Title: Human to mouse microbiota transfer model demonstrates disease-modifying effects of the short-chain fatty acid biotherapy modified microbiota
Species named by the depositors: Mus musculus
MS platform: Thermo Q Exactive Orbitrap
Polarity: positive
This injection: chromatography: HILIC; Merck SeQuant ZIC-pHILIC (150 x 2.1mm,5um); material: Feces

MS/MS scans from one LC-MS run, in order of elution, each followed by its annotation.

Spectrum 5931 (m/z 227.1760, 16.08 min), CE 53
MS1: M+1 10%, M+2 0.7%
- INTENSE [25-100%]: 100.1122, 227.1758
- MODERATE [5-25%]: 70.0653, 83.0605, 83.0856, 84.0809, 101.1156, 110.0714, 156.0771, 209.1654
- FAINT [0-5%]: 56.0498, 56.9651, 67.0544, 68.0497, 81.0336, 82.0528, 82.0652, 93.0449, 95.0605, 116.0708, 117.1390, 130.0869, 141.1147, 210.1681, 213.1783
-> Composition C12H23N2O2+; not identified further. (p = 0.99)

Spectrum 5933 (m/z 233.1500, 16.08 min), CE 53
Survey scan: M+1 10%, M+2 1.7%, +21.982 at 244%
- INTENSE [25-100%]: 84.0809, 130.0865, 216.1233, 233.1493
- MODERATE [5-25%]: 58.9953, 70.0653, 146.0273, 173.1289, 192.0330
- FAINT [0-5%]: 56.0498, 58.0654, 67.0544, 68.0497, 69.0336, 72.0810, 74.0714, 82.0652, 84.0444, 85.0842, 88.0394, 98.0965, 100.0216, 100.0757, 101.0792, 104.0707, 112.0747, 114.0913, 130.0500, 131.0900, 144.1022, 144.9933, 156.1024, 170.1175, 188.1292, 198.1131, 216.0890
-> Assigned ions: 216.1233 C10H18NO4+, 173.1289 C8H17N2O2+, 130.0865 C6H12NO2+, 84.0809 C5H10N+. Likely formula C10H20N2O4 ([M+H]+, ion C10H21N2O4+). Likely class: Carboxylic acids and derivatives. (p = 0.93)

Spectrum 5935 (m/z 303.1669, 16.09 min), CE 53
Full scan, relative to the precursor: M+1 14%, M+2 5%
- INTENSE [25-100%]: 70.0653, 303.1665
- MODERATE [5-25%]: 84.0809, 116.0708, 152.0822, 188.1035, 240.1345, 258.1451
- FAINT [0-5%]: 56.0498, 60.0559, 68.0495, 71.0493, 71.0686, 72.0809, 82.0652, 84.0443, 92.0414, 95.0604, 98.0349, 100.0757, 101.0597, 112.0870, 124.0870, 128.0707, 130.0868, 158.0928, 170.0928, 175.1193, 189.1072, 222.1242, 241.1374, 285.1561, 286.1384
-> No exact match. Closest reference: NIO, CC(N)=NCCCC(N)C(=O)O ([M+H]+ 174.1237), shifted by +129.0426 (+C5H7NO3). 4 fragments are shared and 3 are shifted. Likely C12H22N4O5, observed as [M+H]+. The scaffold is a hypothesis.

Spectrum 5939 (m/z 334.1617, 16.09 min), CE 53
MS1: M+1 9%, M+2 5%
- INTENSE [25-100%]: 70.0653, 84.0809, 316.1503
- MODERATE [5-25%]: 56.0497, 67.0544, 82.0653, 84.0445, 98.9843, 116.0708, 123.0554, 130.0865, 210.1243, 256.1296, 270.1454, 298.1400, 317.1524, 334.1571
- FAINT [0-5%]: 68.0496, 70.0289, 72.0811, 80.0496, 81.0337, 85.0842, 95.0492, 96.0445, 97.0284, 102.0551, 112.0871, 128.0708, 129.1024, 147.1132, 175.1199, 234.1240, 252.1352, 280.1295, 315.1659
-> Likely formula C13H23N3O7 ([M+H]+, ion C13H24N3O7+). (p = 0.82)

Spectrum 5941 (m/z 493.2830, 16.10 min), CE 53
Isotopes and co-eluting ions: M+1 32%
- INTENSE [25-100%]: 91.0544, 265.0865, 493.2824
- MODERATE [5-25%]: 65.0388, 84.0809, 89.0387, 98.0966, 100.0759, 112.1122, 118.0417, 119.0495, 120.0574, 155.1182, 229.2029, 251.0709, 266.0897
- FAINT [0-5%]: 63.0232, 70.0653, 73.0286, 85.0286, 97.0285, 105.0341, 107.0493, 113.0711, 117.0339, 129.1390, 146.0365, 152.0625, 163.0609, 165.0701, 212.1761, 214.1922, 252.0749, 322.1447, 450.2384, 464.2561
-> Likely formula C28H36N4O4 ([M+H]+, ion C28H37N4O4+). (p = 0.94).
Ranked candidates for C28H36N4O4 [M+H]+: O=C1C2c3cc(ccc3OC2c2ccc(O)cc2)C2CC(O)=NCCCN1CCCCNCCCN2: 0.10; O=C1CC2NCCCNCCCCN(CCCN1)C(=O)C=Cc1ccc(O)c(c1)Oc1ccc2cc1: 0.04; none of these: 0.86

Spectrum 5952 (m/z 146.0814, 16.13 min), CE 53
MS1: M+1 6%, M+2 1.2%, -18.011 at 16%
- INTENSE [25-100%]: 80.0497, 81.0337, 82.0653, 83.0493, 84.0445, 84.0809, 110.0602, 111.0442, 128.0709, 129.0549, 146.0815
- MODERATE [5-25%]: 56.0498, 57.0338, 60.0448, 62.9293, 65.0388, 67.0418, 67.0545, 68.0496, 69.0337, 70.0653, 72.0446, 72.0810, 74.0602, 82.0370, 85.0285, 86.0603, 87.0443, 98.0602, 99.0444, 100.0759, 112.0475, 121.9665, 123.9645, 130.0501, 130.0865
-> Tentative composition C6H12NO3+. (p = 0.81)

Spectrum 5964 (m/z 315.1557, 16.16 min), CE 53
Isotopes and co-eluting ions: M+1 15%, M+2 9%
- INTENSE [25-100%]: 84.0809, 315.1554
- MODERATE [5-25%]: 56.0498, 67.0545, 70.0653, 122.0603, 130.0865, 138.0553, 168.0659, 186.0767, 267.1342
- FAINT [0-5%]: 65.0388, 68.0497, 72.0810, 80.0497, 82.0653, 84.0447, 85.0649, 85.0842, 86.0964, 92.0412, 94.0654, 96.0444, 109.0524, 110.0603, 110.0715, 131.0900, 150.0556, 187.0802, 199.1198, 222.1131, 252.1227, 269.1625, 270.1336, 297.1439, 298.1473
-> Composition C14H23N2O6+; not identified further. Likely class: Carboxylic acids and derivatives. (p = 0.98)

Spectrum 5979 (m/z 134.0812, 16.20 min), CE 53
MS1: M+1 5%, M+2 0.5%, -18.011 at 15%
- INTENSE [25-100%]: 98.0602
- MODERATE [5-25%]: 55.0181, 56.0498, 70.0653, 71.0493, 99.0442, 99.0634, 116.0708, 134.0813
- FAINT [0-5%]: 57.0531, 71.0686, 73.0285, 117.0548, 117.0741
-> Likely formula C5H11NO3 ([M+H]+, ion C5H12NO3+). Likely class: Carboxylic acids and derivatives. (p = 0.98).
Ranked candidates for C5H11NO3 [M+H]+: 5-amino-4-hydroxypentanoic acid, NCC(O)CCC(=O)O: 0.09; 4-amino-5-hydroxypentanoic acid, NC(CO)CCC(=O)O: 0.05; none of these: 0.86
